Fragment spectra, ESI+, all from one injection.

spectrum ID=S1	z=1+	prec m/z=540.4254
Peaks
62.060, int 4 [C2H8NO+]; 81.070, int 13 [C6H9+]; 84.081, int 5 [C5H10N+]; 102.091, int 27 [C5H12NO+]; 123.117, int 39 [C9H15+]; 283.263, int 45 [C18H35O2+]
284.266, int 4; 300.289, int 3; 340.320, int 100 [C21H42NO2+]; 341.324, int 12; 366.336, int 4 [C23H44NO2+]; 540.425, int 56 [precursor]
//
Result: Likely formula C31H57NO6 ([M+H]+, ion C31H58NO6+). Likely class: Fatty Acyls. RT 7.4 min.
Ranked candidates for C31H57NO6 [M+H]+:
  23% CCCCCCCCCCCCCCCC(=O)OCCN1C(C)(C)CC(OC(=O)CCC(=O)O)CC1(C)C (in silico)
  77% not listed

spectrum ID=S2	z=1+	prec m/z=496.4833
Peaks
113.096, int 3; 170.154, int 86 [C10H20NO+]; 171.157, int 4; 184.169, int 7 [C11H22NO+]; 310.310, int 7 [C20H40NO+]; 456.168, int 4
474.178, int 3; 496.483, int 100 [precursor]
//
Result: Likely formula C30H61N3O2 ([M+H]+, ion C30H62N3O2+). Likely class: Fatty Acyls. RT 7.5 min.
Ranked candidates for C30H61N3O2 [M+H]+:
  11% CCCCCCCCCCCCCCCC(=O)NCCCCNCCCNC(=O)CCCCCC (in silico)
  89% not listed

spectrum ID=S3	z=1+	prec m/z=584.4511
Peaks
62.060, int 4; 81.070, int 10 [C6H9+]; 84.081, int 5 [C5H10N+]; 101.023, int 3; 102.091, int 26 [C5H12NO+]; 123.117, int 28 [C9H15+]
145.049, int 12 [C6H9O4+]; 283.263, int 44 [C18H35O2+]; 284.266, int 4; 340.320, int 100 [C21H42NO2+]; 341.324, int 11; 366.336, int 4
584.451, int 49 [precursor]
//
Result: Likely formula C33H61NO7 ([M+H]+, ion C33H62NO7+). Likely class: Fatty Acyls. RT 7.5 min.
Ranked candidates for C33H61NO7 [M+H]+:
  19% CCCCCCCCCCCCCCCC(=O)OCCN1C(C)(C)CC(OC(=O)CCC(=O)OCCO)CC1(C)C (in silico)
  81% not listed

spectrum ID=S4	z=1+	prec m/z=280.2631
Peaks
55.054, int 19 [C4H7+]; 57.070, int 19 [C4H9+]; 67.054, int 38 [C5H7+]; 69.070, int 44 [C5H9+]; 81.070, int 75 [C6H9+]; 83.085, int 49 [C6H11+]
95.085, int 87 [C7H11+]; 97.101, int 36 [C7H13+]; 109.101, int 56 [C8H13+]; 121.101, int 23 [C9H13+]; 123.117, int 36 [C9H15+]; 133.101, int 19 [C10H13+]
135.117, int 20 [C10H15+]; 147.117, int 20 [C11H15+]; 149.132, int 22 [C11H17+]; 245.226, int 65 [C18H29+ loss of H2O + NH3]; 263.237, int 97 [C18H31O+ loss of NH3]; 280.263, int 100 [precursor]
//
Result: The ion is C18H34NO+. Likely class: Fatty Acyls. RT 7.5 min.

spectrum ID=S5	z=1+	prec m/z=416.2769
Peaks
58.065, int 20 [C3H8N+]; 69.070, int 15 [C5H9+]; 105.070, int 11 [C8H9+]; 119.085, int 17 [C9H11+]; 156.102, int 32 [C8H14NO2+]; 159.117, int 13 [C12H15+]
161.132, int 23 [C12H17+]; 163.148, int 12 [C12H19+]; 168.102, int 25 [C9H14NO2+]; 200.092, int 87 [C9H14NO4+]; 201.164, int 14 [C15H21+]; 214.107, int 12 [C10H16NO4+]
326.211, int 14 [C21H28NO2+ loss of C4H10O2]; 344.221, int 15 [C21H30NO3+ loss of C4H8O]; 380.259, int 19 [C25H34NO2+ loss of 2 H2O]; 398.269, int 100 [C25H36NO3+ loss of H2O]; 399.273, int 23; 416.283, int 13 [precursor]
//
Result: Likely formula C25H37NO4 ([M+H]+, ion C25H38NO4+). RT 7.5 min.
Ranked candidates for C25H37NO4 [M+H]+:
  30% CC1CC(C)C2C(C=CC(C3(C)OC3C)C2C(=O)C2=C(O)C(C(C)C)N(C)C2=O)C1
  70% not listed

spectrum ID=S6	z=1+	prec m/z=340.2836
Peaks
60.045, int 24 [C2H6NO+]; 62.060, int 9 [C2H8NO+]; 67.054, int 10 [C5H7+]; 69.070, int 19 [C5H9+]; 81.070, int 24 [C6H9+]; 83.085, int 17 [C6H11+]
95.085, int 21 [C7H11+]; 97.101, int 16 [C7H13+]; 102.091, int 15 [C5H12NO+]; 109.101, int 11 [C8H13+]; 121.101, int 8 [C9H13+]; 123.117, int 12 [C9H15+]
142.159, int 8 [C9H20N+]; 263.237, int 11 [C18H31O+ loss of C2H7NO2]; 280.263, int 68 [C18H34NO+ loss of C2H4O2]; 283.263, int 20 [C18H35O2+ loss of C2H3NO]; 298.274, int 21 [C18H36NO2+ loss of C2H2O]; 340.284, int 100 [precursor]
//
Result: The ion is C20H38NO3+. RT 7.6 min.

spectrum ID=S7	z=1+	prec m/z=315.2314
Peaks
55.055, int 3; 57.070, int 19 [C4H9+]; 67.054, int 3; 69.070, int 100 [C5H9+]; 70.073, int 3; 81.070, int 3
83.085, int 26 [C6H11+]; 95.085, int 4; 107.085, int 4; 125.132, int 19 [C9H17+]; 149.132, int 5 [C11H17+]; 163.112, int 3
191.106, int 6 [C12H15O2+]; 199.148, int 3; 245.153, int 7 [C16H21O2+ loss of C5H10]; 315.231, int 17 [precursor]
//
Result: The ion is C21H31O2+. RT 7.6 min.

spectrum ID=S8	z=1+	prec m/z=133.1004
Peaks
91.054, int 100 [C7H7+ loss of C3H6]; 92.057, int 6; 104.062, int 5; 105.070, int 28 [C8H9+ loss of C2H4]; 133.101, int 62 [precursor]
//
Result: The ion is C10H13+. RT 7.6 min.

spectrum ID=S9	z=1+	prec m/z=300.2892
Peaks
57.070, int 6 [C4H9+]; 62.060, int 100 [C2H8NO+]; 71.086, int 5 [C5H11+]; 85.101, int 3 [C6H13+]; 95.085, int 4 [C7H11+]; 259.060, int 6
282.279, int 4 [C18H36NO+ loss of H2O]; 283.262, int 12 [C18H35O2+ loss of NH3]; 300.289, int 26 [precursor]
//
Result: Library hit: Palmitoylethanolamide; C18H37NO2; [M+H]+; CCCCCCCCCCCCCCCC(=O)NCCO. Shorthand NAE 16:0. Chain isomers are possible. (Carboximidic acids and derivatives). RT 7.6 min.

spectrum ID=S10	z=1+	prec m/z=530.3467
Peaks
57.070, int 4; 69.070, int 3; 85.065, int 10 [C5H9O+]; 91.054, int 5 [C7H7+]; 109.065, int 3; 111.080, int 7 [C7H11O+]
127.075, int 6 [C7H11O2+]; 133.101, int 100 [C10H13+]; 134.104, int 6; 147.080, int 4; 149.096, int 23 [C10H13O+]; 153.091, int 9 [C9H13O2+]
171.101, int 21 [C9H15O3+]; 189.112, int 22 [C9H17O4+]; 337.200, int 4; 485.289, int 5 [C29H41O6+ loss of C2H7N]
//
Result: The ion is C31H48NO6+. Likely class: Benzene and substituted derivatives. RT 7.6 min.

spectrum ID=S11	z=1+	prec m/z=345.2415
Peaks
67.054, int 17 [C5H7+]; 81.070, int 21 [C6H9+]; 95.049, int 100 [C6H7O+]; 95.085, int 28 [C7H11+]; 107.085, int 25 [C8H11+]; 109.101, int 95 [C8H13+]
121.101, int 35 [C9H13+]; 123.044, int 96 [C7H7O2+]; 125.060, int 23 [C7H9O2+]; 135.117, int 34 [C10H15+]; 155.070, int 83 [C8H11O3+]; 189.164, int 48 [C14H21+]
191.179, int 46 [C14H23+]; 267.210, int 15 [C20H27+ loss of C2H6O3]; 295.205, int 57 [C21H27O+ loss of CH6O2]; 313.216, int 35 [C21H29O2+ loss of CH4O]; 327.231, int 44 [C22H31O2+ loss of H2O]; 345.242, int 70 [precursor]
//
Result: The ion is C22H33O3+. Likely class: Prenol lipids. RT 7.6 min.

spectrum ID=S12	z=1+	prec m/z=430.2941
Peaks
161.132, int 11 [C12H17+]; 163.148, int 6 [C12H19+]; 170.117, int 28 [C9H16NO2+ (*c1c(O)c(C(C)CC)n(C)c1O)]; 182.117, int 26 [C10H16NO2+]; 196.096, int 7 [C10H14NO3+ (*C(=O)c1c(O)c(C(C)CC)n(C)c1O)]; 196.133, int 6 [C11H18NO2+]
214.107, int 100 [C10H16NO4+]; 215.111, int 6; 225.163, int 6 [C17H21+]; 271.205, int 6; 316.226, int 7 [C20H30NO2+]; 340.226, int 10 [C22H30NO2+ loss of C4H10O2]
358.237, int 11 [C22H32NO3+ (*C1C=CC2CC(C)CC(C)C2C1C(=O)c1c(O)c(C(C)CC)n(C)c1O)]; 388.284, int 6 [C24H38NO3+ loss of C2H2O]; 394.273, int 16 [C26H36NO2+ loss of 2 H2O]; 412.284, int 81 [C26H38NO3+ loss of H2O]; 413.287, int 15; 430.293, int 22 [precursor]
//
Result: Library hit: CCC(C)c1c(O)c(C(=O)C2C3C(C)CC(C)CC3C=CC2C2(C)OC2C)c(O)n1C; C26H39NO4; [M+H]+. RT 7.6 min.

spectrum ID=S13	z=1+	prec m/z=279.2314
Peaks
67.054, int 69 [C5H7+]; 69.070, int 14 [C5H9+]; 81.070, int 100 [C6H9+]; 83.085, int 12 [C6H11+]; 93.070, int 8 [C7H9+]; 95.085, int 100 [C7H11+]
97.101, int 9 [C7H13+]; 107.085, int 9 [C8H11+]; 109.101, int 72 [C8H13+]; 121.101, int 11 [C9H13+]; 123.117, int 48 [C9H15+]; 135.117, int 9 [C10H15+]
137.132, int 21 [C10H17+]; 149.132, int 8 [C11H17+]; 219.065, int 9; 245.226, int 9; 263.237, int 16; 279.231, int 60 [precursor]
//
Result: The ion is C18H31O2+. Likely class: Fatty Acyls. RT 7.6 min.

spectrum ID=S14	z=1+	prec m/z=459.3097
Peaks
57.070, int 20 [C4H9+]; 67.054, int 5 [C5H7+]; 69.070, int 100 [C5H9+]; 81.070, int 12 [C6H9+]; 83.085, int 31 [C6H11+]; 95.085, int 6 [C7H11+]
107.085, int 4; 109.065, int 5 [C7H9O+]; 109.101, int 4 [C8H13+]; 125.132, int 38 [C9H17+]; 127.075, int 28 [C7H11O2+]; 191.106, int 10 [C12H15O2+]
203.106, int 18 [C13H15O2+]; 245.153, int 9 [C16H21O2+]; 315.231, int 91 [C21H31O2+]; 316.235, int 12; 333.242, int 6 [C21H33O3+]; 459.308, int 4 [precursor]
//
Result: The ion is C28H43O5+. Likely class: Prenol lipids. RT 7.6 min.

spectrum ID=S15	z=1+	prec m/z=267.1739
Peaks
81.070, int 1; 95.085, int 1 [C7H11+]; 97.065, int 2 [C6H9O+]; 121.101, int 1 [C9H13+]; 133.101, int 1 [C10H13+]; 136.062, int 1
155.085, int 1 [C12H11+]; 159.116, int 1; 164.984, int 1; 171.116, int 2 [C13H15+ loss of C6H8O]; 173.096, int 2 [C12H13O+ loss of C7H10]; 183.117, int 1 [C14H15+ loss of C5H8O]
207.117, int 1 [C16H15+ loss of C3H8O]; 209.132, int 1 [C16H17+ loss of C3H6O]; 223.148, int 19 [C17H19+ loss of C2H4O]; 224.151, int 2; 249.164, int 4 [C19H21+ loss of H2O]; 267.174, int 100 [precursor]
//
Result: The ion is C19H23O+. RT 7.7 min.

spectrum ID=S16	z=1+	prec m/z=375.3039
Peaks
57.070, int 6 [C4H9+]; 69.070, int 31 [C5H9+]; 81.070, int 4 [C6H9+]; 83.085, int 9 [C6H11+]; 95.085, int 4 [C7H11+]; 157.101, int 7 [C12H13+]
195.117, int 4 [C15H15+]; 197.133, int 3 [C15H17+]; 209.132, int 6 [C16H17+]; 211.148, int 3 [C16H19+]; 221.132, int 3 [C17H17+]; 223.148, int 7 [C17H19+]
235.148, int 5 [C18H19+]; 249.163, int 24 [C19H21+]; 250.171, int 16 [C19H22+•]; 251.179, int 13 [C19H23+]; 326.268, int 3; 375.304, int 100 [precursor]
//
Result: The ion is C28H39+. RT 7.7 min.

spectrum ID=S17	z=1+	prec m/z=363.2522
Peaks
69.070, int 50 [C5H9+]; 81.070, int 60 [C6H9+]; 95.049, int 68 [C6H7O+]; 95.085, int 56 [C7H11+]; 102.091, int 74; 107.085, int 46 [C8H11+]
109.101, int 97 [C8H13+]; 121.101, int 49 [C9H13+]; 123.044, int 90 [C7H7O2+]; 123.117, int 48 [C9H15+]; 155.070, int 61 [C8H11O3+]; 191.179, int 45 [C14H23+]
203.179, int 59 [C15H23+]; 251.046, int 38; 295.205, int 49 [C21H27O+ loss of CH8O3]; 304.262, int 37; 313.216, int 100 [C21H29O2+ loss of CH6O2]; 345.242, int 55 [C22H33O3+ loss of H2O]
//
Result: Likely formula C22H34O4 ([M+H]+, ion C22H35O4+). Likely class: Prenol lipids. RT 7.7 min.

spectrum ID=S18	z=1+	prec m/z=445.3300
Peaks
57.070, int 20 [C4H9+]; 69.070, int 100 [C5H9+]; 81.033, int 13 [C5H5O+]; 81.070, int 9 [C6H9+]; 83.085, int 31 [C6H11+]; 95.085, int 10 [C7H11+]
107.085, int 9 [C8H11+]; 125.132, int 18 [C9H17+]; 133.101, int 9 [C10H13+]; 189.091, int 10 [C12H13O2+]; 283.169, int 11; 285.184, int 12 [C19H25O2+]
381.315, int 11 [C27H41O+ loss of CH2O2 + H2O]; 385.310, int 12 [C26H41O2+ loss of C2H4O2]; 409.310, int 33 [C28H41O2+ loss of 2 H2O]; 427.320, int 94 [C28H43O3+ loss of H2O]; 428.324, int 18; 445.331, int 31 [precursor]
//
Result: The ion is C28H45O4+. RT 7.7 min.

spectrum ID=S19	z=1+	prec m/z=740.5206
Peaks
67.054, int 14 [C5H7+]; 69.070, int 7 [C5H9+]; 79.054, int 3; 81.070, int 20 [C6H9+]; 83.085, int 5 [C6H11+]; 93.070, int 5 [C7H9+]
95.085, int 16 [C7H11+]; 97.101, int 3; 107.085, int 4; 109.101, int 8 [C8H13+]; 121.101, int 4 [C9H13+]; 123.117, int 5 [C9H15+]
306.278, int 100 [C20H36NO+]; 307.282, int 13; 337.273, int 34 [C21H37O3+]; 338.277, int 5; 599.502, int 36 [C39H67O4+]; 600.506, int 10
//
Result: [M+H]+ of PE 36:4, C41H74NO8P (rule-based lipid annotation). RT 7.7 min.

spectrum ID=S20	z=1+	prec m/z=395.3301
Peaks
57.070, int 19 [C4H9+]; 69.070, int 100 [C5H9+]; 81.070, int 8 [C6H9+]; 83.085, int 31 [C6H11+]; 95.085, int 6 [C7H11+]; 109.101, int 6 [C8H13+]
125.132, int 16 [C9H17+]; 199.148, int 6 [C15H19+]; 211.148, int 9 [C16H19+]; 213.163, int 6 [C16H21+]; 251.179, int 13 [C19H23+]; 253.195, int 8 [C19H25+]
269.193, int 9; 293.226, int 7 [C22H29+]; 307.241, int 4 [C23H31+ loss of C5H12O]; 311.236, int 8 [C22H31O+ loss of C6H12]; 377.319, int 12 [C28H41+ loss of H2O]; 395.330, int 25 [precursor]
//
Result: The ion is C28H43O+. Likely class: Steroids and steroid derivatives. RT 7.7 min.

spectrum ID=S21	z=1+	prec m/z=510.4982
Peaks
127.111, int 5 [C8H15O+]; 184.169, int 100 [C11H22NO+]; 185.173, int 6; 310.310, int 9 [C20H40NO+]; 510.498, int 93 [precursor]
//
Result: Likely formula C31H63N3O2 ([M+H]+, ion C31H64N3O2+). Likely class: Fatty Acyls. RT 7.7 min.
Ranked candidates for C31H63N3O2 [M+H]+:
  20% CCCCCCCCCCCCCCCC(=O)NCCCCNCCCNC(=O)CCCCCCC (in silico)
  80% not listed

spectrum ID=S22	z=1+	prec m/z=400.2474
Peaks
79.054, int 9 [C6H7+]; 81.070, int 12 [C6H9+]; 84.044, int 13 [C4H6NO+]; 93.070, int 9 [C7H9+]; 95.085, int 8 [C7H11+]; 105.070, int 23 [C8H9+]
107.085, int 19 [C8H11+]; 119.085, int 9 [C9H11+]; 145.101, int 31 [C11H13+]; 152.034, int 10 [C7H6NO3+]; 159.117, int 13 [C12H15+]; 178.086, int 16 [C10H12NO2+]
188.055, int 12; 196.097, int 40 [C10H14NO3+]; 201.164, int 100 [C15H21+]; 202.167, int 9; 382.237, int 19 [C24H32NO3+ loss of H2O]; 400.247, int 38 [precursor]
//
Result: Level 2: Altersetin | C24H33NO4 | [M+H]+ | CC=CC=CC1C=CC2CC(C)CCC2C1(C)C(O)=C1C(=O)C(C(C)O)N=C1O The isomer CC=CC=CC1C=CC2CC(C)CCC2C1(C)C(=O)c1c(O)[nH]c(C(C)O)c1O fits about as well. Class: Organoheterocyclic compounds / Pyrrolines. RT 7.7 min.

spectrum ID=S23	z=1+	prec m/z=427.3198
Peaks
57.070, int 18 [C4H9+]; 69.070, int 100 [C5H9+]; 81.070, int 8 [C6H9+]; 83.085, int 28 [C6H11+]; 95.085, int 8 [C7H11+]; 107.085, int 8 [C8H11+]
121.101, int 5 [C9H13+]; 125.132, int 14 [C9H17+]; 135.117, int 7 [C10H15+]; 145.101, int 6 [C11H13+]; 147.117, int 5 [C11H15+]; 239.179, int 6 [C18H23+]
267.174, int 10 [C19H23O+]; 283.169, int 7 [C19H23O2+]; 285.184, int 12 [C19H25O2+]; 391.299, int 9 [C28H39O+ loss of 2 H2O]; 409.310, int 22 [C28H41O2+ loss of H2O]; 427.321, int 26 [precursor]
//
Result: The ion is C28H43O3+. Likely class: Steroids and steroid derivatives. RT 7.8 min.

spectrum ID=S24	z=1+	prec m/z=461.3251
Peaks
57.070, int 19 [C4H9+]; 69.070, int 100 [C5H9+]; 81.070, int 26 [C6H9+]; 83.085, int 48 [C6H11+]; 93.070, int 12 [C7H9+]; 95.085, int 14 [C7H11+]
107.085, int 13 [C8H11+]; 123.080, int 13 [C8H11O+]; 125.132, int 17 [C9H17+]; 127.075, int 15 [C7H11O2+]; 143.069, int 18 [C7H11O3+]; 145.097, int 18
165.091, int 14 [C10H13O2+]; 183.101, int 35 [C10H15O3+]; 317.247, int 36 [C21H33O2+]; 417.299, int 65 [C26H41O4+ loss of C2H4O]; 425.307, int 16; 443.317, int 13
//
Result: The ion is C28H45O5+. RT 7.8 min.

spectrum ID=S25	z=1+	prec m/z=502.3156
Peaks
57.070, int 5; 69.070, int 4; 81.070, int 4; 85.028, int 3; 85.065, int 11 [C5H9O+]; 87.044, int 4
91.054, int 7 [C7H7+]; 109.065, int 4 [C7H9O+]; 111.080, int 9; 127.075, int 6; 133.101, int 100 [C10H13+]; 134.104, int 5
147.080, int 3 [C10H11O+]; 149.096, int 31 [C10H13O+]; 153.091, int 11 [C9H13O2+]; 171.101, int 21 [C9H15O3+]; 189.112, int 17 [C9H17O4+]; 461.265, int 10
//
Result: C29H40O6, [M+NH4]+: CCCc1ccc(C2OC(C(O)CO)C3OC(c4ccc(CCC)cc4)OC(CCC)C3O2)cc1 or an isomer (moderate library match). Belongs to Benzene and substituted derivatives. RT 7.8 min.

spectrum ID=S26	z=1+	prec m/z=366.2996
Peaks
62.060, int 11 [C2H8NO+]; 86.060, int 4; 87.044, int 6 [C4H7O2+]; 104.070, int 9 [C4H10NO2+]; 306.279, int 100 [C20H36NO+ loss of C2H4O2]; 307.282, int 13
324.289, int 8 [C20H38NO2+ loss of C2H2O]
//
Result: Likely formula C22H39NO3 ([M+H]+, ion C22H40NO3+). Likely class: Fatty Acyls. RT 7.8 min.
Ranked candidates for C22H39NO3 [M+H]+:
  22% CCCCCC=CCC=CCCCCCCCC(=O)NCCOC(C)=O (in silico)
  78% not listed

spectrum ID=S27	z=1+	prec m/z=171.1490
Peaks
55.054, int 3 [C4H7+]; 57.070, int 3 [C4H9+]; 69.070, int 2; 72.044, int 32 [C3H6NO+ loss of C6H13N]; 83.085, int 8 [C6H11+ loss of C3H8N2O]; 84.044, int 7 [C4H6NO+ loss of C5H13N]
89.071, int 59 [C3H9N2O+ loss of C6H10]; 100.112, int 6 [C6H14N+ loss of C3H5NO]; 109.101, int 2 [C8H13+ loss of CH6N2O]; 111.044, int 3; 125.060, int 2; 125.096, int 2
130.050, int 11; 130.086, int 2; 143.086, int 2; 153.091, int 3; 171.149, int 100 [precursor]
//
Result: Likely formula C9H18N2O ([M+H]+, ion C9H19N2O+). RT 7.8 min.
Ranked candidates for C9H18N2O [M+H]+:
  14% 3-Cyclohexyl-1,1-dimethylurea, CN(C)C(=O)NC1CCCCC1
  86% not listed

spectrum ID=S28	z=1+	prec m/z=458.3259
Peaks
57.070, int 10 [C4H9+]; 69.070, int 44 [C5H9+]; 81.070, int 9 [C6H9+]; 83.085, int 18 [C6H11+]; 93.070, int 14 [C7H9+]; 95.085, int 9 [C7H11+]
107.085, int 9 [C8H11+]; 109.101, int 8 [C8H13+]; 125.132, int 8 [C9H17+]; 135.080, int 14 [C9H11O+]; 147.117, int 14 [C11H15+]; 153.091, int 43 [C9H13O2+]
207.138, int 8 [C13H19O2+]; 219.101, int 100 [C13H15O3+]; 220.105, int 7; 315.232, int 9 [C21H31O2+]; 423.288, int 15 [C28H39O3+ loss of H2O + NH3]; 441.299, int 28 [C28H41O4+ loss of NH3]
//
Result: The ion is C28H44NO4+. RT 7.8 min.

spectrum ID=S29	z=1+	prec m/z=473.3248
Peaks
85.065, int 10 [C5H9O+]; 109.101, int 15 [C8H13+]; 113.060, int 9 [C6H9O2+]; 121.101, int 11 [C9H13+]; 133.101, int 9 [C10H13+]; 147.117, int 16 [C11H15+]
149.132, int 9 [C11H17+]; 157.101, int 32 [C12H13+]; 159.117, int 9 [C12H15+]; 161.132, int 15 [C12H17+]; 253.195, int 100 [C19H25+]; 254.198, int 11
271.205, int 38 [C19H27O+]; 313.216, int 51 [C21H29O2+]; 395.294, int 20 [C27H39O2+ loss of C2H6O3]; 397.273, int 9 [C26H37O3+ loss of C3H8O2]; 455.315, int 35 [C29H43O4+ loss of H2O]; 473.324, int 16 [precursor]
//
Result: The ion is C29H45O5+. RT 7.8 min.

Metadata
Organism: Alternaria
Mass spectrometer: Q Exactive
Sample: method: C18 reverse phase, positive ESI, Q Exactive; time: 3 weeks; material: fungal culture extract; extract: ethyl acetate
Title: Chemical and Genetic Fungal Diversity
Tags: LCMS, ALTERNARIA
Repository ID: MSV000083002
